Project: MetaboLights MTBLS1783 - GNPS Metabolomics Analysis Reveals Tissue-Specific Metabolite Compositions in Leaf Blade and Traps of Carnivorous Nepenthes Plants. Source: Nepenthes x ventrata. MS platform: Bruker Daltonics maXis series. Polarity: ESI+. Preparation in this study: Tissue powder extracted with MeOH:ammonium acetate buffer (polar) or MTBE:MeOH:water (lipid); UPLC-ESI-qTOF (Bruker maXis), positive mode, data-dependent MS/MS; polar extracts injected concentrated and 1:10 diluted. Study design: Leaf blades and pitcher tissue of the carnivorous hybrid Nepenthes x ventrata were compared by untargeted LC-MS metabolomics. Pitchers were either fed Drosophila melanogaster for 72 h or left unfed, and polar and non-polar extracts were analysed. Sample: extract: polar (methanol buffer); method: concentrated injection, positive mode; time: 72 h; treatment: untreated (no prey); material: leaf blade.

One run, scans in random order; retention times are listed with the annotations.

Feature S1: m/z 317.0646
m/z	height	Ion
92.0269	7
153.0181	27	C7H5O4+
174.0672	7	C11H10O2+•
192.0430	6
204.0476	8
217.0488	18	C12H9O4+
218.0523	8
229.0513	9
245.0423	8	C13H9O5+ (loss of C3H4O2)
246.0502	6	C13H10O5+•
274.0458	6	C14H10O6+•
285.0383	12	C15H9O6+ (loss of CH4O)
286.0456	6	C15H10O6+•
317.0645	100	C16H13O7+ (precursor)
Annotation: Composition C16H13O7+; not identified further. RT 7.9 min.

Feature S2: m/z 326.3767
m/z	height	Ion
46.0641	3	C2H8N+
55.0541	2	C4H7+
57.0697	11	C4H9+
58.0652	4	C3H8N+
71.0856	2	C5H11+
117.8357	1
171.0446	1
179.7983	1
184.2042	2	C12H26N+
186.2216	9	C12H28N+
187.2263	1
252.9551	1
261.2886	1
326.3781	100	C22H48N+ (precursor)
Annotation: Didecyl-dimethylammonium, CCCCCCCCCC[N+](C)(C)CCCCCCCCCC or a close isomer (C22H48N, [M]+). RT 18.0 min.
Possible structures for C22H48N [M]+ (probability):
- Didecyl-dimethylammonium, CCCCCCCCCC[N+](C)(C)CCCCCCCCCC: 94%
- none of these: 6%

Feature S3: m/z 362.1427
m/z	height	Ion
64.9528	10
69.0333	17	C4H5O+
81.0327	13	C5H5O+
85.0284	100	C4H5O2+
91.0393	16	C3H7O3+
123.0424	17
127.0385	24	C6H7O3+
137.0589	62	C8H9O2+
145.0496	43	C6H9O4+
145.0732	10
146.0546	13
163.0572	11
165.0554	61	C9H9O3+
183.0630	11
Annotation: C15H24NO9+; most likely C15H20O9 as [M+NH4]+. No structure assigned. RT 3.7 min.

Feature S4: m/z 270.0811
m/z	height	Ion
47.0517	5
59.0136	9	C2H3O2+
59.0502	8	C3H7O+
75.0446	13	C3H7O2+
84.0820	5
87.0451	6
131.0351	10
133.0532	5
161.0449	56	C6H9O5+
162.0461	7
189.0408	6
217.0344	100	C8H9O7+ (loss of 2 H2O + NH3)
218.0388	7
235.0447	9	C8H11O8+ (loss of H2O + NH3)
Annotation: C8H16NO9+; most likely C8H12O9 as [M+NH4]+. No structure assigned. RT 2.8 min.

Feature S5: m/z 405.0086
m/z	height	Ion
97.0283	100	C5H5O2+
98.0336	11
98.9852	6
102.0521	9
113.0351	9
167.0848	7
187.1519	9
192.0426	8	C6H11NO4P+
202.9301	6
215.0846	6
238.9903	8
264.9663	7	C7H7O7P2+
282.9693	7
359.1345	7
Annotation: Best structure, with high confidence: Uridine 5'-diphosphate, O=c1ccn(C2OC(COP(=O)(O)OP(=O)(O)O)C(O)C2O)c(=O)[nH]1 (C9H14N2O12P2, [M+H]+). RT 2.3 min.
Possible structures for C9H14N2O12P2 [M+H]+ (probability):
- Uridine 5'-diphosphate, O=c1ccn(C2OC(COP(=O)(O)OP(=O)(O)O)C(O)C2O)c(=O)[nH]1: 93%
- none of these: 7%

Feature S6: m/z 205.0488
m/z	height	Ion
57.0694	8
71.0478	9
77.0373	27	C6H5+
83.0120	48	C4H3O2+
83.0242	8
115.0551	7	C9H7+ (loss of C2H2O4)
121.0278	100	C7H5O2+ (loss of C4H4O2)
122.0345	13
136.0517	9
164.0418	10
175.0404	11
177.0540	7	C10H9O3+ (loss of CO)
178.0606	8
205.0483	15	C11H9O4+ (precursor)
Annotation: C11H9O4+; most likely C11H8O4 as [M+H]+. No structure assigned. RT 11.5 min.
Possible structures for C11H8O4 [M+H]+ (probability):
- CC(=O)c1c(O)c2ccccc2oc1=O: 43%
- 2-methoxy-4-oxochromene-3-carbaldehyde, COc1oc2ccccc2c(=O)c1C=O: 12%
- none of these: 45%

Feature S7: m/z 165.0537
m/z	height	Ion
63.0238	9	C5H3+
65.0389	22	C5H5+
67.0537	8	C5H7+ (loss of C4H2O3)
75.0229	9
77.0392	6	C6H5+ (loss of C3H4O3)
91.0534	36	C7H7+ (loss of C2H2O3)
92.0674	7
119.0493	89	C8H7O+ (loss of CH2O2)
120.0533	24
121.0791	7
123.0444	8	C7H7O2+ (loss of C2H2O)
136.9556	6
147.0446	100	C9H7O2+ (loss of H2O)
148.0466	15
Annotation: Composition C9H9O3+; not identified further. RT 4.9 min.

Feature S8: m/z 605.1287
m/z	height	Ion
123.0438	72	C7H7O2+
135.0442	14	C8H7O2+
139.0393	76	C7H7O3+
140.0414	18
147.0442	11	C9H7O2+
151.0360	11
153.0169	28	C7H5O4+
163.0390	30	C9H7O3+
165.0534	10	C9H9O3+
273.0726	23
283.0578	17	C16H11O5+
301.0704	100	C16H13O6+
302.0716	24
435.1133	14
Annotation: C31H25O13+; most likely C31H24O13 as [M+H]+. No structure assigned. RT 6.1 min.

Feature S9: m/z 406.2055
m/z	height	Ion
85.0271	13	C4H5O2+
85.0648	32	C5H9O+
107.0855	12	C8H11+
121.0657	12	C8H9O+
121.0999	10	C9H13+
131.0860	31	C10H11+
145.1004	12	C11H13+
147.0790	11	C10H11O+
149.0953	20	C10H13O+
167.1049	11	C10H15O2+
191.1076	18	C12H15O2+
209.1168	51	C12H17O3+
227.1278	100	C12H19O4+
228.1295	20
Annotation: C18H28O9, [M+NH4]+: 12:4+3O fatty acyl hexoside or an isomer (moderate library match). O=C(O)CC1CCC(=O)C1CC=CCCOC1OC(CO)C(O)C(O)C1O. RT 5.5 min.

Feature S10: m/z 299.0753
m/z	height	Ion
79.0175	10	C5H3O+
97.0270	4	C5H5O2+
107.0135	4
111.0437	3
125.0233	9	C6H5O3+
153.0185	100	C7H5O4+
154.0233	11
223.0236	3
281.0667	3
Annotation: Composition C13H15O8+; not identified further. May be an in-source fragment. RT 9.1 min.

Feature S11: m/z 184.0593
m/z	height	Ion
56.9410	10
66.0352	12
73.0270	12	C3H5O2+
90.9489	17
92.0490	25	C6H6N+ (loss of C2H4O4)
94.0650	15	C6H8N+ (loss of C2H2O4)
95.0510	11
97.9673	11
113.9620	28
120.0433	29	C7H6NO+ (loss of CH2O2 + H2O)
131.9752	35
138.0544	100	C7H8NO2+ (loss of CH2O2)
156.0636	13
184.0614	43	C8H10NO4+ (precursor)
Annotation: C8H10NO4+; most likely C8H9NO4 as [M+H]+. No structure assigned. RT 3.2 min.

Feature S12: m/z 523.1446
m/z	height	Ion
69.0719	14
93.0634	15
191.1077	11
193.1559	9
222.1413	9
303.0386	9
331.0471	24
332.0422	19
346.1321	9
359.0890	14	C22H15O5+
360.0958	9
361.0904	100	C18H17O8+
364.1108	8
523.1475	17	C24H27O13+ (precursor)
Annotation: Composition C24H27O13+; not identified further. RT 9.0 min.

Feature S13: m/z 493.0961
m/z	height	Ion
85.0274	11	C4H5O2+
113.0230	10	C5H5O3+
141.0183	7	C6H5O4+
159.0289	8	C6H7O5+
216.0654	15
244.0423	6
245.0262	6
302.0439	12
303.0469	10	C15H11O7+
317.0653	100	C16H13O7+
318.0667	11
347.0713	6
365.0784	11
366.0821	6
Annotation: Level 3: C22H20O13 | [M+H]+ | 6-[5,7-dihydroxy-2-(4-hydroxy-3-methoxyphenyl)-4-oxochromen-3-yl]oxy-3,4,5-trihydroxyoxane-2-carboxylic acid or isomer | COc1cc(-c2oc3cc(O)cc(O)c3c(=O)c2OC2OC(C(=O)O)C(O)C(O)C2O)ccc1O. RT 8.1 min.

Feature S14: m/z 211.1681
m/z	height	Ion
55.0540	61	C4H7+
69.0695	16	C5H9+
81.0699	28	C6H9+
83.0487	19	C5H7O+
83.0848	14	C6H11+
95.0857	22	C7H11+
109.0635	35	C7H9O+
109.1009	100	C8H13+
123.0805	14	C8H11O+ (loss of C5H12O)
123.1154	15	C9H15+ (loss of C4H8O2)
135.1154	26	C10H15+ (loss of C3H8O2)
137.0963	33	C9H13O+ (loss of C4H10O)
151.1101	21	C10H15O+ (loss of C3H8O)
151.1500	14
Annotation: C13H23O2+; most likely C13H22O2 as [M+H]+. No structure assigned. RT 8.1 min.

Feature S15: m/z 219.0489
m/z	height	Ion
45.0330	38	C2H5O+
47.0485	8	C2H7O+
55.0178	10	C3H3O+
59.0130	32	C2H3O2+
59.0489	9	C3H7O+
61.0288	14	C2H5O2+
71.0126	100	C3H3O2+
72.0174	9
75.0445	6	C3H7O2+
103.0390	13	C4H7O3+
127.0038	13
130.0675	8
131.0329	46	C5H7O4+ (loss of C3H4O3)
159.0283	43	C6H7O5+ (loss of C2H4O2)
Annotation: C8H11O7+; most likely C8H10O7 as [M+H]+. No structure assigned. RT 2.2 min.
Possible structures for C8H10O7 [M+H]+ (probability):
- dimethyl (2S,3S)-3-hydroxy-5-oxooxolane-2,3-dicarboxylate, COC(=O)C1OC(=O)CC1(O)C(=O)OC (in silico): 7%
- COC(=O)C(O)C1OC(=O)C(OC)=C1O (in silico): 3%
- none of these: 90%

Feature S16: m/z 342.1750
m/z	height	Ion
57.0336	10	C3H5O+
57.0711	5
85.0278	25	C4H5O2+
85.0649	13	C5H9O+
91.0392	6	C3H7O3+
95.0484	5	C6H7O+
97.0279	6	C5H5O2+
103.0750	100	C5H11O2+
104.0795	6
109.0341	5
127.0734	7
145.0876	15
163.0964	42	C7H15O4+
263.1040	5
Annotation: C13H28NO9+; most likely C13H24O9 as [M+NH4]+. No structure assigned. RT 4.6 min.

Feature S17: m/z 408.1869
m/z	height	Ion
85.0295	7
88.9356	4
105.0673	4
121.0929	4
123.0413	5
149.0597	5	C9H9O2+
167.0695	100	C9H11O3+
168.0730	15
169.0830	4
180.0758	4
193.0854	5	C11H13O3+
211.0948	17	C11H15O4+
229.1052	19	C11H17O5+
230.1106	4
Annotation: C17H30NO10+; most likely C17H26O10 as [M+NH4]+. No structure assigned. RT 4.3 min.
Possible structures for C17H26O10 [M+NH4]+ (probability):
- COc1cc(CC(O)CO)cc(OC)c1OC1OC(CO)C(O)C(O)C1O: 52%
- Todatriol glucoside, COc1cc(CC(O)COC2OC(CO)C(O)C(O)C2O)cc(O)c1OC: 10%
- COc1cc(CC(O)COC2OC(CO)C(O)C(O)C2O)cc(OC)c1O: 6%
- none of these: 32%

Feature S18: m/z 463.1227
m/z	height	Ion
113.0221	9	C5H5O3+
122.0864	13
125.0960	14	C8H13O+
139.1292	15
151.0378	12	C8H7O3+
258.0596	13
286.0471	23	C15H10O6+•
287.0562	33	C15H11O6+
288.0513	11
301.0179	15	C11H9O10+
301.0718	100	C16H13O6+
301.1192	12
302.0689	13
303.0558	11
Annotation: Composition C22H23O11+; not identified further. RT 8.2 min.

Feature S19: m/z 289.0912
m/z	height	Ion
81.0343	10	C5H5O+
85.0276	14	C4H5O2+
87.0415	6
94.0364	7
97.0267	9
100.0250	9
103.0546	7	C8H7+
112.0140	7
121.0243	8
121.0589	8
124.0519	9
127.0382	100	C6H7O3+
135.0444	5	C8H7O2+
139.0367	7
Annotation: Composition C12H17O8+; not identified further. RT 3.1 min.

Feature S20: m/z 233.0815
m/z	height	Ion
79.0544	11	C6H7+
102.0458	26	C8H6+•
115.0552	7
117.0683	9	C9H9+
120.0559	16	C8H8O+•
144.0582	8
145.0639	18	C10H9O+ (loss of C3H4O3)
147.0425	17	C9H7O2+ (loss of C4H6O2)
148.0816	8
155.0615	16
176.0468	25	C10H8O3+•
191.0704	100	C11H11O3+ (loss of C2H2O)
192.0708	33
193.0715	9
Annotation: C13H13O4+; most likely C13H12O4 as [M+H]+. No structure assigned. RT 9.2 min.

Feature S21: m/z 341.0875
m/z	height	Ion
65.9308	7
81.0323	5
85.0267	9
87.0451	11
117.0329	5
122.0401	7
123.0444	39	C7H7O2+
133.0269	16	C8H5O2+
134.0306	7
151.0394	7	C8H7O3+
179.0343	100	C9H7O4+
180.0383	8
181.0426	5
239.9692	5
Annotation: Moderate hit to Esculin, O=c1ccc2cc(OC3OC(CO)C(O)C(O)C3O)c(O)cc2o1; C15H16O9 as [M+H]+. The formula is firmer than the structure. Alternative with the same formula: Cichoriin (O=c1ccc2cc(O)c(OC3OC(CO)C(O)C(O)C3O)cc2o1). RT 4.3 min.

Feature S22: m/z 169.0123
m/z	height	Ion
51.0238	5	C4H3+
53.0015	3
68.9960	4
69.0337	8	C4H5O+ (loss of C3O4)
77.0028	3
79.0169	3
95.0128	27	C5H3O2+ (loss of C2H2O3)
96.0193	3
97.0282	8	C5H5O2+ (loss of C2O3)
123.0077	100
124.0113	11
141.0179	10	C6H5O4+ (loss of CO)
Annotation: Composition C7H5O5+; not identified further. RT 2.2 min.

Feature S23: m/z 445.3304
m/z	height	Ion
55.0524	18
57.0696	9	C4H9+
93.0687	14	C7H9+
115.9573	10
121.0690	10
139.0750	11	C8H11O2+
151.1451	11
167.0700	100	C9H11O3+
168.0759	13
189.0880	10
335.2000	9
363.2510	15	C22H35O4+ (loss of C6H10)
428.3228	12
445.3272	15	C28H45O4+ (precursor)
Annotation: Composition C28H45O4+; not identified further. RT 19.9 min.

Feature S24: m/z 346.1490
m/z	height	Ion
49.0572	9
55.0737	9
55.9135	10
69.0360	10
78.9167	10
81.0343	21	C5H5O+
85.0277	100	C4H5O2+
86.1022	9
97.0260	19
104.0596	11
127.0382	34	C6H7O3+
145.0497	52	C6H9O4+
163.0066	11
163.0570	10
Annotation: C15H24NO8+; most likely C15H20O8 as [M+NH4]+. No structure assigned. RT 5.5 min.
Possible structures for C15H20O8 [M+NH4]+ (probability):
- 3-phenyllactyl-glucose, O=C(OC1OC(CO)C(O)C(O)C1O)C(O)Cc1ccccc1: 14%
- O=C(O)C(Cc1ccccc1)OC1OC(CO)C(O)C(O)C1O (in silico): 6%
- O=C(O)C(COC1OC(CO)C(O)C(O)C1O)c1ccccc1: 3%
- none of these: 77%

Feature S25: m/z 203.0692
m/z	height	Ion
77.0376	9
103.0530	12	C8H7+
115.0533	26	C9H7+ (loss of C3H4O3)
121.0283	14
131.0477	44	C9H7O+ (loss of C3H4O2)
132.0568	14	C9H8O+•
145.0295	5
145.0667	7
160.0529	18
171.0445	6
175.0749	100	C11H11O2+ (loss of CO)
176.0775	15
188.0471	11	C11H8O3+•
203.0722	17
Annotation: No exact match. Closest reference: 3,4-Dimethoxycinnamic acid, COc1ccc(C=CC(=O)O)cc1OC ([M+H-H2O]+ 191.0703), shifted by +12.0000 (+C). That gives C12H11O3+. The link is tentative. RT 7.1 min.

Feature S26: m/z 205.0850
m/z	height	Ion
91.0544	33	C7H7+
101.0371	17	C8H5+
115.0538	50	C9H7+ (loss of C3H6O3)
117.0701	18	C9H9+ (loss of C3H4O3)
121.0289	17	C7H5O2+ (loss of C5H8O)
145.0637	39	C10H9O+ (loss of C2H4O2)
147.0432	33	C9H7O2+ (loss of C3H6O)
173.0598	18	C11H9O2+ (loss of CH4O)
174.0671	15	C11H10O2+•
175.0387	12	C10H7O3+ (loss of C2H6)
189.0553	19	C11H9O3+ (loss of CH4)
190.0619	100	C11H10O3+•
191.0648	24
205.0857	62	C12H13O3+ (precursor)
Annotation: C12H13O3+; most likely C12H12O3 as [M+H]+. No structure assigned. RT 12.1 min.
Possible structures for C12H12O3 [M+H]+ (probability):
- 6,8-dimethoxynaphthalen-1-ol, COc1cc(OC)c2c(O)cccc2c1: 19%
- none of these: 81%

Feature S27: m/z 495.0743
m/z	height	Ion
53.9861	14
66.9718	11
107.0130	15
117.9100	14
123.0411	9
150.0036	15
153.0183	100	C7H5O4+
155.0273	11
191.0308	12
213.0388	13	C9H9O6+
279.9601	12
297.0607	21	C13H13O8+
328.0340	12
403.8918	9
Annotation: Composition C21H19O14+; not identified further. RT 5.4 min.
